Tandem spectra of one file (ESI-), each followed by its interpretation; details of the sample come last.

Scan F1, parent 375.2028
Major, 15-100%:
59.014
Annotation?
The ion is C18H31O8-. Collision energy 27.5.
Assigned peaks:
  59.014: C2H3O2-

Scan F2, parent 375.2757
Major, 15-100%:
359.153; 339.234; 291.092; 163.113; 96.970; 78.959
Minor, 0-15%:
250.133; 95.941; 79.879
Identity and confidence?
No annotation. Collision energy 27.5.

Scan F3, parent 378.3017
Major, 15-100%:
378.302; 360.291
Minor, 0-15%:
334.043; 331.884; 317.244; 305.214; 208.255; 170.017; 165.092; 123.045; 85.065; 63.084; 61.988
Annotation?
The ion is C23H40NO3-. Collision energy 27.5.
Assigned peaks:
  378.302: precursor
  360.291: C23H38NO2- (H2O lost)
  165.092: C10H13O2-
  123.045: C7H7O2-
  85.065: C5H9O-

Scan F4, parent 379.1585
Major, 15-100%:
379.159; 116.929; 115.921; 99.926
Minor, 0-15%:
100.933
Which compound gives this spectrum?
Unassigned. Collision energy 27.5.

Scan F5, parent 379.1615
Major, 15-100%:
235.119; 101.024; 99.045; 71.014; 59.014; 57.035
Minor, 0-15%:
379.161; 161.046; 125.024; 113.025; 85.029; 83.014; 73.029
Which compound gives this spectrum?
The ion is C16H27O10-. Likely class: Saccharolipids. Collision energy 27.5.
Assigned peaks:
  379.161: precursor
  235.119: C10H19O6-
  161.046: C6H9O5-
  125.024: C6H5O3-
  113.025: C5H5O3-
  101.024: C4H5O3-
  99.045: C5H7O2-
  85.029: C4H5O2-
  83.014: C4H3O2-
  73.029: C3H5O2-
  71.014: C3H3O2-
  59.014: C2H3O2-
  57.035: C3H5O-

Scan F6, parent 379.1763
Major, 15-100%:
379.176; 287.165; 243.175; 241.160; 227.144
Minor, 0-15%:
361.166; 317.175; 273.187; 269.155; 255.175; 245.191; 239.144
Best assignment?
C20H27O7-; most likely C20H28O7 as [M-H]-. No structure assigned. Likely class: Prenol lipids. Collision energy 27.5.
Assigned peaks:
  379.176: precursor
  361.166: C20H25O6- (H2O lost)
  317.175: C19H25O4- (CH2O3 lost)
  287.165: C18H23O3- (C2H4O4 lost)
  273.187: C18H25O2-
  269.155: C18H21O2-
  255.175: C18H23O-
  245.191: C17H25O-
  243.175: C17H23O-
  241.160: C17H21O-
  239.144: C17H19O-
  227.144: C16H19O-

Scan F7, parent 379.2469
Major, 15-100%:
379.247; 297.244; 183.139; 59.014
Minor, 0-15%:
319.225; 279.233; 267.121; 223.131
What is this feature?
Unassigned. Collision energy 27.5.

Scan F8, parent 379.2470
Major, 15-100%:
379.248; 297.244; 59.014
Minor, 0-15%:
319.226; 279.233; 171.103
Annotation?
No annotation. Collision energy 27.5.

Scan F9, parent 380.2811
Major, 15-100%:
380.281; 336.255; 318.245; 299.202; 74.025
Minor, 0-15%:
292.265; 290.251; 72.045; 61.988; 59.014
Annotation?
C22H38NO4-; most likely C22H39NO4 as [M-H]-. No structure assigned. Likely class: Carboxylic acids and derivatives. Collision energy 27.5.
Assigned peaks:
  380.281: precursor
  336.255: C20H34NO3- (C2H4O lost)
  318.245: C20H32NO2- (C2H6O2 lost)
  299.202: C20H27O2- (C2H11NO2 lost)
  292.265: C19H34NO- (C3H4O3 lost)
  74.025: C2H4NO2-
  72.045: C3H6NO-
  59.014: C2H3O2-

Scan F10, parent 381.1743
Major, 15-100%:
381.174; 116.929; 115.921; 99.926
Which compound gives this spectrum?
Unknown. Collision energy 27.5.

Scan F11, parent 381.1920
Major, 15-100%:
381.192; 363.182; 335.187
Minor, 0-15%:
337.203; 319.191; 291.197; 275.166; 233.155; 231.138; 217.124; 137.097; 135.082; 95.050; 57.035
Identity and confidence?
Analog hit: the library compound | C=C1CC2(C(=O)O)CC1CCC2C1(C)CCCC2(C)C(=O)OC(O)C21 | [M-H]- | delta +34.0055 | +H2O2. 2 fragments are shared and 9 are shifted. That gives C20H30O7 ([M-H]-). The scaffold is a hypothesis. Collision energy 27.5.
Assigned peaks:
  381.192: precursor
  363.182: C20H27O6- (H2O lost)
  337.203: C19H29O5- (CO2 lost)
  335.187: C19H27O5- (CH2O2 lost)
  319.191: C19H27O4- (CH2O3 lost)
  291.197: C18H27O3- (C2H2O4 lost)
  275.166: C17H23O3-
  137.097: C9H13O-
  135.082: C9H11O-

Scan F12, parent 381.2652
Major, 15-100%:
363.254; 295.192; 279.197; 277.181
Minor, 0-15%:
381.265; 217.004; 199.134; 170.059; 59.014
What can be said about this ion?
C22H37O5-; most likely C22H38O5 as [M-H]-. No structure assigned. Likely class: Fatty Acyls. Collision energy 27.5.
Assigned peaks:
  381.265: precursor
  363.254: C22H35O4- (H2O lost)
  295.192: C17H27O4- (C5H10O lost)
  279.197: C17H27O3-
  277.181: C17H25O3-
  199.134: C11H19O3-
  59.014: C2H3O2-

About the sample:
Organism listed for the study: Glycine max
Acquired on: Q Exactive
Study: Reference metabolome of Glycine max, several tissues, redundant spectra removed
